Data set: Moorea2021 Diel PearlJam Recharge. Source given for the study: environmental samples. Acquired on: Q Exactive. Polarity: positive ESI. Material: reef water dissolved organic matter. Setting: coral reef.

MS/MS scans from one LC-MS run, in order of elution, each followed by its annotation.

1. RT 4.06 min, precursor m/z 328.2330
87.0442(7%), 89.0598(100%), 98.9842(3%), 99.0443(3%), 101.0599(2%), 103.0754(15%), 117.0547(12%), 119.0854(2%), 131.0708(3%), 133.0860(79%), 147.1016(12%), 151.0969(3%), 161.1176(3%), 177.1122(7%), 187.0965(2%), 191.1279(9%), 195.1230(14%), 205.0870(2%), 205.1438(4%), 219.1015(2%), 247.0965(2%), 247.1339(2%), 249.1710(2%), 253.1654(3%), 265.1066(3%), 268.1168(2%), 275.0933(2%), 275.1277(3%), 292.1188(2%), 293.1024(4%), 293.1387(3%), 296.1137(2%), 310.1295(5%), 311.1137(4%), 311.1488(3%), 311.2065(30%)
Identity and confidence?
Likely formula C14H30O7 ([M+NH4]+, ion C14H34NO7+).
Candidates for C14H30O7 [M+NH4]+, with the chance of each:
- OCCCOCCOCCOCCOCCOCCCO (0.10)
- OCCCOCCCOCCOCCOCCOCCO (in silico) (0.05)
- CC(O)COC(C)COCCOCCOCCOCCO (in silico) (0.04)
- other (0.81)
Peak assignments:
- 87.0442: C4H7O2+
- 89.0598: C4H9O2+
- 103.0754: C5H11O2+
- 117.0547: C5H9O3+
- 133.0860: C6H13O3+
- 147.1016: C7H15O3+
- 177.1122: C8H17O4+
- 195.1230: C8H19O5+
- 311.2065: C14H31O7+

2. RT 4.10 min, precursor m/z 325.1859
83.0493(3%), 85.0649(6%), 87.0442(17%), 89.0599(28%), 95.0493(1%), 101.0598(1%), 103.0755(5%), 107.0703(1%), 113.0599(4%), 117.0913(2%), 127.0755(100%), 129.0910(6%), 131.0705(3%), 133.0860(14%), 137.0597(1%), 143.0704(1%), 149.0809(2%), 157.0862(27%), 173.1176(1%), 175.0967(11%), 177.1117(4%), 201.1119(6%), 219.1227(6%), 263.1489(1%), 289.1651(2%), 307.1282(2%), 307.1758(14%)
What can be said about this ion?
Likely formula C14H28O8 ([M+H]+, ion C14H29O8+).
Peak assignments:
- 85.0649: C5H9O+
- 87.0442: C4H7O2+
- 89.0599: C4H9O2+
- 103.0755: C5H11O2+
- 127.0755: C7H11O2+
- 129.0910: C7H13O2+
- 133.0860: C6H13O3+
- 157.0862: C8H13O3+
- 175.0967: C8H15O4+
- 219.1227: C10H19O5+
- 307.1758: C14H27O7+

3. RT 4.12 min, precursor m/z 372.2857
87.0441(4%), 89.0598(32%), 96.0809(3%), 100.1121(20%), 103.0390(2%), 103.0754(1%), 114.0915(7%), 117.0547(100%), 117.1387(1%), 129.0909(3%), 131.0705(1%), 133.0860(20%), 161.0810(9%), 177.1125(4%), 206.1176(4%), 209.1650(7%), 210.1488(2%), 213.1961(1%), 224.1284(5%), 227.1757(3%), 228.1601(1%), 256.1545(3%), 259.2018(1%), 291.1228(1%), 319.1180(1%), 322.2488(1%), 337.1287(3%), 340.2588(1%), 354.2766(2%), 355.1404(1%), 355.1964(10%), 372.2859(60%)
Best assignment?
Tentative composition C19H38N3O4+.
Peak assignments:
- 100.1121: C6H14N+
- 114.0915: C6H12NO+
- 117.0547: C5H9O3+
- 161.0810: C7H13O4+
- 209.1650: C12H21N2O+
- 372.2859: C19H38N3O4+ precursor

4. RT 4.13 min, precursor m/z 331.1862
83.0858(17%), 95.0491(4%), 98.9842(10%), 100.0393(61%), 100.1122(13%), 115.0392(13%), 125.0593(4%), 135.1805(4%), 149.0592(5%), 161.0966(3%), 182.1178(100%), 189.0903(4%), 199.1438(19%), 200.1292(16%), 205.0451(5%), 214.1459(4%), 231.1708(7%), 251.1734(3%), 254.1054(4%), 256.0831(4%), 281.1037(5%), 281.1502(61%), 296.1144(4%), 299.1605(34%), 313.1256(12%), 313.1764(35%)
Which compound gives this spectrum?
Likely formula C15H26N2O6 ([M+H]+, ion C15H27N2O6+).
Peak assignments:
- 83.0858: C6H11+
- 100.0393: C4H6NO2+
- 100.1122: C6H14N+
- 115.0392: C5H7O3+
- 125.0593: C7H9O2+
- 149.0592: C9H9O2+
- 182.1178: C10H16NO2+
- 189.0903: C12H13O2+
- 199.1438: C10H19N2O2+
- 200.1292: C10H18NO3+
- 205.0451: C6H9N2O6+
- 231.1708: C11H23N2O3+
- 281.1502: C14H21N2O4+
- 299.1605: C14H23N2O5+
- 313.1764: C15H25N2O5+

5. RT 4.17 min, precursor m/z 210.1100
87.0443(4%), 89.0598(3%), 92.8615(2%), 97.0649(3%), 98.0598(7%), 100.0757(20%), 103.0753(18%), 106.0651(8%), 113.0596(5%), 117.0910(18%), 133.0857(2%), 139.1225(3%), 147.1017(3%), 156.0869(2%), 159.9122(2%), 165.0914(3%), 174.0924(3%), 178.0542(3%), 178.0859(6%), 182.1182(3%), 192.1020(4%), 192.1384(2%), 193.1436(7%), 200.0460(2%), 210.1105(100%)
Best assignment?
Likely formula C9H17NO3 ([M+Na]+, ion C9H17NNaO3+). This ion alone may not settle the call.
Peak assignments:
- 87.0443: C4H7O2+
- 89.0598: C4H9O2+
- 97.0649: C6H9O+
- 98.0598: C5H8NO+
- 100.0757: C5H10NO+
- 103.0753: C5H11O2+
- 106.0651: C7H8N+
- 113.0596: C6H9O2+
- 117.0910: C6H13O2+
- 133.0857: C6H13O3+
- 147.1017: C7H15O3+
- 210.1105: C9H17NNaO3+ precursor

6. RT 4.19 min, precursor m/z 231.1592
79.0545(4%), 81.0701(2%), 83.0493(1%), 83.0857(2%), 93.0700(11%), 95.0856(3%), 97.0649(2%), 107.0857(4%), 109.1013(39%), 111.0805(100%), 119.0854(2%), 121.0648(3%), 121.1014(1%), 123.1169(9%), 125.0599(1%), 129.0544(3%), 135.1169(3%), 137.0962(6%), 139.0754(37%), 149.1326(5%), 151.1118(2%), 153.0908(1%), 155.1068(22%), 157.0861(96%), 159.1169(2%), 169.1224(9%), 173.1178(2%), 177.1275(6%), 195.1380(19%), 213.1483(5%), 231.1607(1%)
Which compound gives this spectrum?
The ion is C12H23O4+.
Peak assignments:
- 93.0700: C7H9+
- 109.1013: C8H13+
- 111.0805: C7H11O+
- 123.1169: C9H15+
- 137.0962: C9H13O+
- 149.1326: C11H17+
- 155.1068: C9H15O2+
- 157.0861: C8H13O3+
- 169.1224: C10H17O2+
- 177.1275: C12H17O+
- 195.1380: C12H19O2+
- 213.1483: C12H21O3+
- 231.1607: C12H23O4+ precursor

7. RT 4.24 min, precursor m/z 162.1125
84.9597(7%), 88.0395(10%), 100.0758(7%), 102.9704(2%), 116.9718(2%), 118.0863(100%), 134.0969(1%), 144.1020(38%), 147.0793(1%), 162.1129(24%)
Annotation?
The ion is C7H16NO3+.
Peak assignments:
- 88.0395: C3H6NO2+
- 100.0758: C5H10NO+
- 118.0863: C5H12NO2+
- 144.1020: C7H14NO2+
- 162.1129: C7H16NO3+ precursor

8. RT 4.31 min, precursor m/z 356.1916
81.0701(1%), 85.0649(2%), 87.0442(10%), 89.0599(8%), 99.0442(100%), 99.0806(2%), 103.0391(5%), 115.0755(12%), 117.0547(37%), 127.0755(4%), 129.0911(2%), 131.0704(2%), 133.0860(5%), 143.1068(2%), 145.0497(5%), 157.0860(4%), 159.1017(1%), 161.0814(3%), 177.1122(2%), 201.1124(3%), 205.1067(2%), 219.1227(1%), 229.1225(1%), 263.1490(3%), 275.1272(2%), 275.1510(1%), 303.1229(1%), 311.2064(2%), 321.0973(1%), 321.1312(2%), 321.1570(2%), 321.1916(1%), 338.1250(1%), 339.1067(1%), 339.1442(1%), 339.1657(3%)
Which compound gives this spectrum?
Likely formula C14H26O9 ([M+NH4]+, ion C14H30NO9+).
Candidates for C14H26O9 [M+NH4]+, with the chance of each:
- O=C(O)CCOCCOCCOCCOCCOCCC(=O)O (0.46)
- other (0.54)
Peak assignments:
- 87.0442: C4H7O2+
- 89.0599: C4H9O2+
- 99.0442: C5H7O2+
- 103.0391: C4H7O3+
- 115.0755: C6H11O2+
- 117.0547: C5H9O3+
- 133.0860: C6H13O3+
- 145.0497: C6H9O4+
- 157.0860: C8H13O3+

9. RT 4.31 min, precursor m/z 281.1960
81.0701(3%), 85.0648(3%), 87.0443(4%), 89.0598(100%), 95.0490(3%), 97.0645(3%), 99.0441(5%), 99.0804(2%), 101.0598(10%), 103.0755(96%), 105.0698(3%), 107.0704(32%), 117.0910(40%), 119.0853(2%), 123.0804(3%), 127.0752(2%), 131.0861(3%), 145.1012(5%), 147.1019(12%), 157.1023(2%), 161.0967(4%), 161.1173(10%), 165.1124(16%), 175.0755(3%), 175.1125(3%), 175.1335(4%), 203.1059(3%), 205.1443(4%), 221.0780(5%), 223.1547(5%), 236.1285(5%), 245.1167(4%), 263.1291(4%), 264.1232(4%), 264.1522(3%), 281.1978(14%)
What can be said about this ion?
Likely formula C13H28O6 ([M+H]+, ion C13H29O6+).
Peak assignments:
- 87.0443: C4H7O2+
- 89.0598: C4H9O2+
- 99.0441: C5H7O2+
- 101.0598: C5H9O2+
- 103.0755: C5H11O2+
- 107.0704: C4H11O3+
- 117.0910: C6H13O2+
- 145.1012: C11H13+
- 147.1019: C7H15O3+
- 161.1173: C8H17O3+
- 165.1124: C7H17O4+
- 175.1335: C9H19O3+
- 223.1547: C10H23O5+
- 281.1978: C13H29O6+ precursor

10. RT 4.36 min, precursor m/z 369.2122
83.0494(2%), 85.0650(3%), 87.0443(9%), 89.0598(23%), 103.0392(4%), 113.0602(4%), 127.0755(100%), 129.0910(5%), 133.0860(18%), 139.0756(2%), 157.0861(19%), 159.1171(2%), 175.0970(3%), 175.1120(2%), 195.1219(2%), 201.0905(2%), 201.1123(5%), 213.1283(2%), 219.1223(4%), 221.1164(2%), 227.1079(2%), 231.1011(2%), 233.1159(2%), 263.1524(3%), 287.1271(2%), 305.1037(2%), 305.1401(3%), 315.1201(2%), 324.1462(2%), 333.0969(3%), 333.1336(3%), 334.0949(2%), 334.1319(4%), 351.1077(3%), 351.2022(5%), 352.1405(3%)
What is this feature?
Likely formula C16H32O9 ([M+H]+, ion C16H33O9+).
Peak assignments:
- 87.0443: C4H7O2+
- 89.0598: C4H9O2+
- 127.0755: C7H11O2+
- 129.0910: C7H13O2+
- 133.0860: C6H13O3+
- 157.0861: C8H13O3+
- 201.1123: C10H17O4+
- 351.2022: C16H31O8+

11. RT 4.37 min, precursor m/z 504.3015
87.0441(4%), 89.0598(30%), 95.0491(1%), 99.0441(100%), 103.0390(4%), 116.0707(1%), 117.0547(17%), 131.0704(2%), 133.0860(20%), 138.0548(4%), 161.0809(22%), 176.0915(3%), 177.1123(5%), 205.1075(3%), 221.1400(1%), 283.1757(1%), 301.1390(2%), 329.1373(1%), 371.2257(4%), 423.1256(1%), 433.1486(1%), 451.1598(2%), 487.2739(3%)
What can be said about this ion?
Likely formula C21H42O12 ([M+NH4]+, ion C21H46NO12+). Likely class: Carboxylic acids and derivatives.
Candidates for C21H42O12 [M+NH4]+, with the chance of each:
- O=C(O)CCOCCOCCOCCOCCOCCOCCOCCOCCOCCO (0.26)
- O=C(CCOCCOCCOCCOCCOCCOCCOCCOCCO)OCCO (in silico) (0.07)
- other (0.67)
Peak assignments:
- 89.0598: C4H9O2+
- 99.0441: C5H7O2+
- 103.0390: C4H7O3+
- 117.0547: C5H9O3+
- 133.0860: C6H13O3+
- 161.0809: C7H13O4+
- 177.1123: C8H17O4+

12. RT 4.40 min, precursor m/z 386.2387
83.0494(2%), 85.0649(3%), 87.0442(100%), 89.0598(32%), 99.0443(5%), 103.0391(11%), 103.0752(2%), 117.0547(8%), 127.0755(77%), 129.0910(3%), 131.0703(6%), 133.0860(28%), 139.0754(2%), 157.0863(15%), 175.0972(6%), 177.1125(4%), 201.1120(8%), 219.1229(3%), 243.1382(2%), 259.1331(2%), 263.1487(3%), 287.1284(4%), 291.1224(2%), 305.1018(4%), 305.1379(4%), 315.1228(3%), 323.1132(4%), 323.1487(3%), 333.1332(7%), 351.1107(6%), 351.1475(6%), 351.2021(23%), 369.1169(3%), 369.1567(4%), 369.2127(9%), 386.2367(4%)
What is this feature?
Likely formula C16H32O9 ([M+NH4]+, ion C16H36NO9+).
Peak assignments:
- 87.0442: C4H7O2+
- 89.0598: C4H9O2+
- 99.0443: C5H7O2+
- 103.0391: C4H7O3+
- 117.0547: C5H9O3+
- 127.0755: C7H11O2+
- 131.0703: C6H11O3+
- 133.0860: C6H13O3+
- 157.0863: C8H13O3+
- 175.0972: C8H15O4+
- 201.1120: C10H17O4+
- 351.2021: C16H31O8+
- 369.2127: C16H33O9+
- 386.2367: C16H36NO9+ precursor

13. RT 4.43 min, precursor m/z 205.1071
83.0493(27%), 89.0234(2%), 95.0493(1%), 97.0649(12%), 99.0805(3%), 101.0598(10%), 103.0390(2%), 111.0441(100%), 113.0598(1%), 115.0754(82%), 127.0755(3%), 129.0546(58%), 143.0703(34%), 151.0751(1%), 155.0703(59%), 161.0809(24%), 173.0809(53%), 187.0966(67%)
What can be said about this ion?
Likely formula C9H16O5 ([M+H]+, ion C9H17O5+).
Candidates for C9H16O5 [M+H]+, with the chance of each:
- COC(=O)CCCCC(=O)OCCO (in silico) (0.07)
- O=C(O)CCCCCC(=O)OCCO (in silico) (0.04)
- other (0.89)
Peak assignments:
- 83.0493: C5H7O+
- 97.0649: C6H9O+
- 101.0598: C5H9O2+
- 111.0441: C6H7O2+
- 115.0754: C6H11O2+
- 129.0546: C6H9O3+
- 143.0703: C7H11O3+
- 155.0703: C8H11O3+
- 161.0809: C7H13O4+
- 173.0809: C8H13O4+
- 187.0966: C9H15O4+

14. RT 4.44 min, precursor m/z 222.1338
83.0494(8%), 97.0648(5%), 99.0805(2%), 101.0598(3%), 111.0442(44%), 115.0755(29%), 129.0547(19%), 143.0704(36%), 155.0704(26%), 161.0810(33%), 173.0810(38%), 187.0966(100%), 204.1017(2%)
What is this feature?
The ion is C9H20NO5+.
Peak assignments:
- 83.0494: C5H7O+
- 97.0648: C6H9O+
- 111.0442: C6H7O2+
- 115.0755: C6H11O2+
- 129.0547: C6H9O3+
- 143.0704: C7H11O3+
- 155.0704: C8H11O3+
- 161.0810: C7H13O4+
- 173.0810: C8H13O4+
- 187.0966: C9H15O4+

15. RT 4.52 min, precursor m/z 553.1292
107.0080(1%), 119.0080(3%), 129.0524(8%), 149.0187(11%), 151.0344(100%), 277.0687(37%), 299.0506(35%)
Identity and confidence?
Unknown.

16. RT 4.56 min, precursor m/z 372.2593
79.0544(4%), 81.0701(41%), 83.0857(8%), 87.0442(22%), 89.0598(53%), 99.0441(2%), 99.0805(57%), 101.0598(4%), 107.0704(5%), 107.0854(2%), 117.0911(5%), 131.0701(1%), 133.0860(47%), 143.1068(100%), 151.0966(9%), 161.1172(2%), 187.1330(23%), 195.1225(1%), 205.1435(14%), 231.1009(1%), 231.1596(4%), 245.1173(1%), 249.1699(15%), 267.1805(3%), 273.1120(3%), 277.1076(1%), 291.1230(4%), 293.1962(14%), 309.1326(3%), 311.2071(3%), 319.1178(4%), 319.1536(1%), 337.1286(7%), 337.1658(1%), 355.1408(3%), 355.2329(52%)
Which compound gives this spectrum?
Likely formula C16H34O8 ([M+NH4]+, ion C16H38NO8+).
Peak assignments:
- 81.0701: C6H9+
- 83.0857: C6H11+
- 87.0442: C4H7O2+
- 89.0598: C4H9O2+
- 99.0805: C6H11O+
- 107.0704: C4H11O3+
- 117.0911: C6H13O2+
- 133.0860: C6H13O3+
- 143.1068: C8H15O2+
- 151.0966: C6H15O4+
- 187.1330: C10H19O3+
- 293.1962: C14H29O6+
- 355.2329: C16H35O8+

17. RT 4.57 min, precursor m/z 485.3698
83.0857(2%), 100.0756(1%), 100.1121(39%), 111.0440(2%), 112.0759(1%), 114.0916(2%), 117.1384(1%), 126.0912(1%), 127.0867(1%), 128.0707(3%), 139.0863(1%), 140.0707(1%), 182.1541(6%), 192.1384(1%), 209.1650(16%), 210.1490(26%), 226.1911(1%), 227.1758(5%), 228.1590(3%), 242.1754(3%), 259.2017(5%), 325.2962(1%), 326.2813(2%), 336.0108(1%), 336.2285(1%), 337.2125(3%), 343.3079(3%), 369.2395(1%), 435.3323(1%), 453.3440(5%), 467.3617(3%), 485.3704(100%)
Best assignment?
Likely formula C25H48N4O5 ([M+H]+, ion C25H49N4O5+).
Peak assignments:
- 83.0857: C6H11+
- 100.1121: C6H14N+
- 111.0440: C6H7O2+
- 114.0916: C6H12NO+
- 128.0707: C6H10NO2+
- 182.1541: C11H20NO+
- 209.1650: C12H21N2O+
- 210.1490: C12H20NO2+
- 227.1758: C12H23N2O2+
- 228.1590: C12H22NO3+
- 242.1754: C13H24NO3+
- 259.2017: C13H27N2O3+
- 343.3079: C18H39N4O2+
- 453.3440: C24H45N4O4+
- 467.3617: C25H47N4O4+
- 485.3704: C25H49N4O5+ precursor

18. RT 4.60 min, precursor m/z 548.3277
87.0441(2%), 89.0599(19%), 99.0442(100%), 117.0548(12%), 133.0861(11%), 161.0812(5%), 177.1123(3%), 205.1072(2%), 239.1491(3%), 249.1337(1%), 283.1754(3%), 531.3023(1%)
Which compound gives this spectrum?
Likely formula C23H46O13 ([M+NH4]+, ion C23H50NO13+).
Candidates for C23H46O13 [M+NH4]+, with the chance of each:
- O=C(O)CCOCCOCCOCCOCCOCCOCCOCCOCCOCCOCCO (0.13)
- O=C(CCOCCOCCOCCOCCOCCOCCOCCOCCOCCO)OCCO (in silico) (0.08)
- other (0.79)
Peak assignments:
- 89.0599: C4H9O2+
- 99.0442: C5H7O2+
- 117.0548: C5H9O3+
- 133.0861: C6H13O3+
- 161.0812: C7H13O4+
